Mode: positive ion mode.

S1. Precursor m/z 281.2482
**high (over 30%)** 245.2260; 121.1015 [C9H13+]; 111.1171 [C8H15+]; 109.1019 [C8H13+]; 105.0704 [C8H9+]; 97.1020 [C7H13+]; 95.0860 [C7H11+]; 83.0863 [C6H11+]; 81.0704 [C6H9+]
**mid (5 to 30%)** 161.1341; 147.1176 [C11H15+]; 135.1162; 133.1019 [C10H13+]; 123.1168 [C9H15+]; 119.0865 [C9H11+]; 107.0855 [C8H11+]; 93.0709 [C7H9+]; 91.0550 [C7H7+]; 79.0556; 69.0706 [C5H9+]; 67.0555 [C5H7+]; 55.0554 [C4H7+]
The ion is C18H33O2+. Possibly formed in the source. Observed at 9.8 min.

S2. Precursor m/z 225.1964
**high (over 30%)** 225.1966 [C13H25N2O+ (precursor)]
**mid (5 to 30%)** 143.1182 [C7H15N2O+]; 100.1130 [C6H14N+]; 83.0860 [C6H11+]; 55.0543 [C4H7+]
**low (up to 5%)** 190.1483; 61.0401
[M+H]+ of Dicyclohexylurea (C13H24N2O); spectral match. O=C(NC1CCCCC1)NC1CCCCC1. Observed at 9.8 min.

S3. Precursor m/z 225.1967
**high (over 30%)** 225.1970 [C13H25N2O+ (precursor)]; 100.1128 [C6H14N+]
**mid (5 to 30%)** 143.1187 [C7H15N2O+]; 83.0862 [C6H11+]; 55.0554 [C4H7+]
**low (up to 5%)** 61.0402
[M+H]+ of C13H24N2O: Dicyclohexylurea, O=C(NC1CCCCC1)NC1CCCCC1. Observed at 9.9 min.
Chance of each structure for C13H24N2O [M+H]+: Dicyclohexylurea, O=C(NC1CCCCC1)NC1CCCCC1 99% | something else 1%

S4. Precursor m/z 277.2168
**high (over 30%)** 277.2174 [C18H29O2+ (precursor)]; 151.1128 [C10H15O+]; 95.0494 [C6H7O+]; 93.0704 [C7H9+]; 91.0547 [C7H7+]; 81.0705 [C6H9+]; 81.0346 [C5H5O+]; 79.0550 [C6H7+]
**mid (5 to 30%)** 165.1285 [C11H17O+]; 161.1335 [C12H17+]; 149.1333 [C11H17+]; 147.1182 [C11H15+]; 135.1191; 133.1016 [C10H13+]; 121.1011 [C9H13+]; 109.1018 [C8H13+]; 109.0668; 107.0866 [C8H11+]; 105.0708 [C8H9+]; 105.0446; 95.0864 [C7H11+]; 67.0547 [C5H7+]
The ion is C18H29O2+. Observed at 9.9 min.

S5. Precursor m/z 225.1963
**high (over 30%)** 225.1961 [C13H25N2O+ (precursor)]; 100.1126 [C6H14N+]
**mid (5 to 30%)** 143.1186 [C7H15N2O+]; 83.0871
**low (up to 5%)** 61.0404; 55.0549 [C4H7+]
[M+H]+ of C13H24N2O: Dicyclohexylurea, O=C(NC1CCCCC1)NC1CCCCC1. Observed at 9.9 min.
Chance of each structure for C13H24N2O [M+H]+: Dicyclohexylurea, O=C(NC1CCCCC1)NC1CCCCC1 99% | something else 1%

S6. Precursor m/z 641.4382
**high (over 30%)** 623.4268 [C34H59N2O8+]; 158.0818 [C7H12NO3+]; 151.0757 [C9H11O2+]; 140.0713 [C7H10NO2+]; 130.0877 [C6H12NO2+]; 84.0816 [C5H10N+]
**mid (5 to 30%)** 641.4390 [C34H61N2O9+ (precursor)]; 624.4311; 605.4198 [C34H57N2O7+]; 169.0872 [C9H13O3+]; 157.0981 [C7H13N2O2+]; 156.1031 [C8H14NO2+]; 139.0752 [C8H11O2+]; 130.0516; 121.0644 [C8H9O+]; 118.0511 [C4H8NO3+]; 112.0764 [C6H10NO+]; 111.0804 [C7H11O+]; 105.0702 [C8H9+]; 100.0402 [C4H6NO2+]; 95.0857 [C7H11+]; 81.0737
Formula only (level 4): ion C34H61N2O9+; adduct uncertain. Observed at 9.9 min.

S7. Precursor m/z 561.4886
**high (over 30%)** 561.4883 [C36H65O4+ (precursor)]
**mid (5 to 30%)** 263.2394 [C18H31O+]; 135.1188; 123.1176 [C9H15+]; 109.1017 [C8H13+]; 107.0869 [C8H11+]; 97.1022 [C7H13+]; 95.0861 [C7H11+]; 93.0700 [C7H9+]; 83.0872; 81.0712 [C6H9+]
**low (up to 5%)** 163.1498 [C12H19+]; 161.1345; 149.1334 [C11H17+]; 147.1176 [C11H15+]; 137.1332 [C10H17+]; 133.1016 [C10H13+]; 121.1027 [C9H13+]; 119.0875; 111.1178 [C8H15+]; 105.0697 [C8H9+]; 67.0550 [C5H7+]
The ion is C36H65O4+. Observed at 9.9 min.

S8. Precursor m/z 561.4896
**high (over 30%)** 561.4868 [C36H65O4+ (precursor)]
**mid (5 to 30%)** 263.2362; 245.2277 [C18H29+]; 135.1167 [C10H15+]; 121.1017 [C9H13+]; 119.0855 [C9H11+]; 111.1180 [C8H15+]; 109.1023 [C8H13+]; 107.0855 [C8H11+]; 97.1011 [C7H13+]; 95.0862 [C7H11+]; 93.0705 [C7H9+]; 83.0862 [C6H11+]; 81.0704 [C6H9+]
**low (up to 5%)** 161.1333 [C12H17+]; 151.1511; 151.1109; 149.1328 [C11H17+]; 147.1178 [C11H15+]; 133.1026 [C10H13+]; 125.1321 [C9H17+]; 123.1185
The ion is C36H65O4+. Observed at 9.9 min.

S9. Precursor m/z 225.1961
**high (over 30%)** 225.1970 [C13H25N2O+ (precursor)]; 100.1127 [C6H14N+]
**mid (5 to 30%)** 143.1193 [C7H15N2O+]; 83.0861 [C6H11+]
**low (up to 5%)** 109.1044; 61.0394; 55.0549 [C4H7+]
[M+H]+ of C13H24N2O: Dicyclohexylurea, O=C(NC1CCCCC1)NC1CCCCC1. Observed at 10.0 min.
Chance of each structure for C13H24N2O [M+H]+: Dicyclohexylurea, O=C(NC1CCCCC1)NC1CCCCC1 98% | something else 2%

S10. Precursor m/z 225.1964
**high (over 30%)** 225.1973 [C13H25N2O+ (precursor)]
**mid (5 to 30%)** 143.1186 [C7H15N2O+]; 100.1127 [C6H14N+]; 83.0865 [C6H11+]; 55.0548 [C4H7+]
**low (up to 5%)** 101.1169; 61.0408
Neutral formula C13H24N2O ([M+H]+); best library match Dicyclohexylurea, SMILES O=C(NC1CCCCC1)NC1CCCCC1. Observed at 10.0 min.

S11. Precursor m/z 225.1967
**high (over 30%)** 225.1967 [C13H25N2O+ (precursor)]; 100.1125 [C6H14N+]
**mid (5 to 30%)** 143.1184 [C7H15N2O+]; 83.0867 [C6H11+]
**low (up to 5%)** 61.0406; 55.0547 [C4H7+]
[M+H]+ of C13H24N2O: Dicyclohexylurea, O=C(NC1CCCCC1)NC1CCCCC1. Likely class: Organic carbonic acids and derivatives. Observed at 10.0 min.
Chance of each structure for C13H24N2O [M+H]+: Dicyclohexylurea, O=C(NC1CCCCC1)NC1CCCCC1 99% | something else 1%

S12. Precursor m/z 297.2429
**high (over 30%)** 279.2328 [C18H31O2+]; 169.1225 [C10H17O2+]; 135.1178 [C10H15+]; 127.1123 [C8H15O+]; 109.1016 [C8H13+]; 95.0864 [C7H11+]; 81.0701 [C6H9+]
**mid (5 to 30%)** 261.2209; 155.1431 [C10H19O+]; 153.1286 [C10H17O+]; 149.1327 [C11H17+]; 139.1112; 125.0954; 123.1176 [C9H15+]; 121.1017 [C9H13+]; 107.0855 [C8H11+]; 97.1016 [C7H13+]; 93.0708 [C7H9+]; 91.0556 [C7H7+]; 79.0545 [C6H7+]; 69.0705 [C5H9+]; 67.0552 [C5H7+]
The ion is C18H33O3+. Observed at 10.0 min.

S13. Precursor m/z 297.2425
**high (over 30%)** 251.2368 [C17H31O+]; 183.1382 [C11H19O2+]; 169.1594 [C11H21O+]; 109.1015 [C8H13+]; 95.0862 [C7H11+]; 81.0705 [C6H9+]
**mid (5 to 30%)** 279.2339 [C18H31O2+]; 261.2214 [C18H29O+]; 184.1429; 141.1259; 135.1178 [C10H15+]; 123.1173 [C9H15+]; 121.1025 [C9H13+]; 113.0969 [C7H13O+]; 107.0862 [C8H11+]; 97.1015 [C7H13+]; 96.0911; 93.0705 [C7H9+]; 82.0748; 79.0545 [C6H7+]; 67.0549 [C5H7+]; 57.0706 [C4H9+]
The ion is C18H33O3+. Observed at 10.1 min.

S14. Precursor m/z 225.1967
**high (over 30%)** 225.1968 [C13H25N2O+ (precursor)]; 100.1128 [C6H14N+]
**mid (5 to 30%)** 143.1185 [C7H15N2O+]; 83.0860 [C6H11+]; 61.0402; 55.0545 [C4H7+]
**low (up to 5%)** 101.1163; 91.0569
[M+H]+ of C13H24N2O: Dicyclohexylurea, O=C(NC1CCCCC1)NC1CCCCC1. Observed at 10.2 min.
Chance of each structure for C13H24N2O [M+H]+: Dicyclohexylurea, O=C(NC1CCCCC1)NC1CCCCC1 99% | something else 1%

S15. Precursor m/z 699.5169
**high (over 30%)** 699.5164 [C38H71N2O9+ (precursor)]; 681.5054 [C38H69N2O8+]; 663.4957 [C38H67N2O7+]; 214.1446 [C11H20NO3+]; 196.1339 [C11H18NO2+]
**mid (5 to 30%)** 682.5095; 664.4983; 486.3797 [C27H52NO6+]; 263.2375 [C18H31O+]; 213.1622; 197.1366; 186.1493 [C10H20NO2+]; 152.1076 [C9H14NO+]; 135.0817 [C9H11O+]; 134.0975 [C9H12N+]; 114.0560 [C5H8NO2+]; 111.0568 [C5H7N2O+]; 109.1015 [C8H13+]; 97.0289 [C5H5O2+]; 96.0451 [C5H6NO+]; 95.0865 [C7H11+]; 84.0818 [C5H10N+]
Level 4: C38H70N2O9 | [M+H]+. Observed at 10.2 min.

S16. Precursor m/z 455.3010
**high (over 30%)** 197.1182 [C11H17O3+]; 135.0816 [C9H11O+]; 121.0647 [C8H9O+]; 103.0398 [C4H7O3+]; 87.0444 [C4H7O2+]
**mid (5 to 30%)** 329.1602 [C16H25O7+]; 291.2339 [C19H31O2+]; 265.1445 [C15H21O4+]; 247.2051; 227.1300 [C12H19O4+]; 209.1165; 198.1214; 179.1086; 177.0922 [C11H13O2+]; 165.0911 [C10H13O2+]; 147.0651 [C6H11O4+]; 131.0709 [C6H11O3+]; 119.0859 [C9H11+]; 93.0713; 89.0602; 85.1030; 71.0863 [C5H11+]
Likely formula C25H42O7 ([M+H]+, ion C25H43O7+). Observed at 10.2 min.
Chance of each structure for C25H42O7 [M+H]+: CCCCCCCCCc1ccc(OCCOCCOCCOCCOCC(=O)O)cc1 43% | CCC(C)CCC(CC)c1ccc(OCCOCCOCCOCCOCC(=O)O)cc1 7% | something else 50%

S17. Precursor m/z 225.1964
**high (over 30%)** 225.1967 [C13H25N2O+ (precursor)]; 100.1124 [C6H14N+]
**mid (5 to 30%)** 143.1185 [C7H15N2O+]; 83.0863 [C6H11+]; 55.0551 [C4H7+]
**low (up to 5%)** 191.1823; 121.1000; 101.1170; 61.0409
[M+H]+ of C13H24N2O: Dicyclohexylurea, O=C(NC1CCCCC1)NC1CCCCC1. Observed at 10.3 min.
Chance of each structure for C13H24N2O [M+H]+: Dicyclohexylurea, O=C(NC1CCCCC1)NC1CCCCC1 98% | something else 2%

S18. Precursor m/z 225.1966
**high (over 30%)** 225.1973 [C13H25N2O+ (precursor)]; 100.1124 [C6H14N+]
**mid (5 to 30%)** 143.1194 [C7H15N2O+]; 83.0861 [C6H11+]
**low (up to 5%)** 177.9584; 101.1171; 61.0405; 55.0553 [C4H7+]
[M+H]+ of C13H24N2O: Dicyclohexylurea, O=C(NC1CCCCC1)NC1CCCCC1. Observed at 10.3 min.
Chance of each structure for C13H24N2O [M+H]+: Dicyclohexylurea, O=C(NC1CCCCC1)NC1CCCCC1 98% | something else 2%

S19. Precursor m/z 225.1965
**high (over 30%)** 225.1964 [C13H25N2O+ (precursor)]; 100.1123 [C6H14N+]
**mid (5 to 30%)** 143.1184 [C7H15N2O+]; 83.0856 [C6H11+]; 55.0551 [C4H7+]
**low (up to 5%)** 177.9569; 144.1218; 101.1151; 61.0401
[M+H]+ of C13H24N2O: Dicyclohexylurea, O=C(NC1CCCCC1)NC1CCCCC1. Observed at 10.3 min.
Chance of each structure for C13H24N2O [M+H]+: Dicyclohexylurea, O=C(NC1CCCCC1)NC1CCCCC1 97% | something else 3%

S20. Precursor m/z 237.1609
**high (over 30%)** 164.0708 [C9H10NO2+]; 120.0454 [C7H6NO+]; 100.1125 [C6H14N+]
**mid (5 to 30%)** 121.0474; 92.0504 [C6H6N+]
[M+H]+, C13H20N2O2, CCN(CC)CCOC(=O)c1ccc(N)cc1, Procaine [level 2]. Observed at 10.3 min.

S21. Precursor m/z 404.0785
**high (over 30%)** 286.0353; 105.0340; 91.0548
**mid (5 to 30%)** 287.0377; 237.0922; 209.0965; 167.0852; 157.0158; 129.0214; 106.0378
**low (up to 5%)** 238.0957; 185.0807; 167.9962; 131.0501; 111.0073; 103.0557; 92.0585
No annotation. Observed at 10.3 min.

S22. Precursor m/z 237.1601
**high (over 30%)** 120.0449 [C7H6NO+]; 100.1121 [C6H14N+]
**mid (5 to 30%)** 164.0723 [C9H10NO2+]; 121.0471; 110.0623; 92.0499 [C6H6N+]
**low (up to 5%)** 101.1148
[M+H]+ of Procaine (C13H20N2O2); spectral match. CCN(CC)CCOC(=O)c1ccc(N)cc1. Observed at 10.3 min.

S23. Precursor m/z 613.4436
**high (over 30%)** 613.4413 [C33H61N2O8+ (precursor)]; 595.4313 [C33H59N2O7+]; 577.4224 [C33H57N2O6+]; 214.1443 [C11H20NO3+]; 196.1340 [C11H18NO2+]; 109.1023 [C8H13+]; 97.0289 [C5H5O2+]; 84.0809 [C5H10N+]
**mid (5 to 30%)** 596.4404 [C33H60N2O7+•]; 400.3040; 231.1736; 177.1635; 152.1071 [C9H14NO+]; 134.0977 [C9H12N+]; 132.0673; 121.1017 [C9H13+]; 114.0560 [C5H8NO2+]; 107.0863 [C8H11+]; 96.0449 [C5H6NO+]; 95.0861 [C7H11+]; 84.0456 [C4H6NO+]; 60.0453 [C2H6NO+]
Best ion formula, uncertain: C33H61N2O8+. Observed at 10.3 min.

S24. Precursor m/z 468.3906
**high (over 30%)** 283.1753 [C12H27O7+]; 89.0605
**mid (5 to 30%)** 284.1835; 177.1136; 133.0868
**low (up to 5%)** 451.3631; 239.1538
Likely formula C24H50O7 ([M+NH4]+, ion C24H54NO7+). Observed at 10.4 min.
Chance of each structure for C24H50O7 [M+NH4]+: Hexaethylene glycol monododecyl ether, CCCCCCCCCCCCOCCOCCOCCOCCOCCOCCO 45% | CCCCCCCCCCC(C)OCCOCCOCCOCCOCCOCCO (in silico) 4% | CCCCCCCC(CCCC)OCCOCCOCCOCCOCCOCCO 3% | something else 48%

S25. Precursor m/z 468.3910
**high (over 30%)** 283.1750 [C12H27O7+]; 133.0868
**mid (5 to 30%)** 451.3690; 284.1792; 195.1248; 177.1129; 107.0715 [C4H11O3+]; 89.0602; 45.0343 [C2H5O+]
**low (up to 5%)** 468.3848
Likely formula C24H50O7 ([M+NH4]+, ion C24H54NO7+). Observed at 10.4 min.
Chance of each structure for C24H50O7 [M+NH4]+: Hexaethylene glycol monododecyl ether, CCCCCCCCCCCCOCCOCCOCCOCCOCCOCCO 45% | CCCCCCCCCCC(C)OCCOCCOCCOCCOCCOCCO (in silico) 4% | CCCCCCCC(CCCC)OCCOCCOCCOCCOCCOCCO 3% | something else 48%

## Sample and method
Species: Streptomyces sp. BRA-346
Acquired on: ESI-qQTOF Impact II
Dose: 100 ug/ml
Treatment: ampicillin
Medium: A1 medium
Study: Streptomyces sp. BRA-346 ChemicalElicitation
Keywords: Marine Bacteria, Chemical Elicitation, Epoxyketone peptides, Proteasome inhibitors, Metabolomics, NP3_MS_Workflow
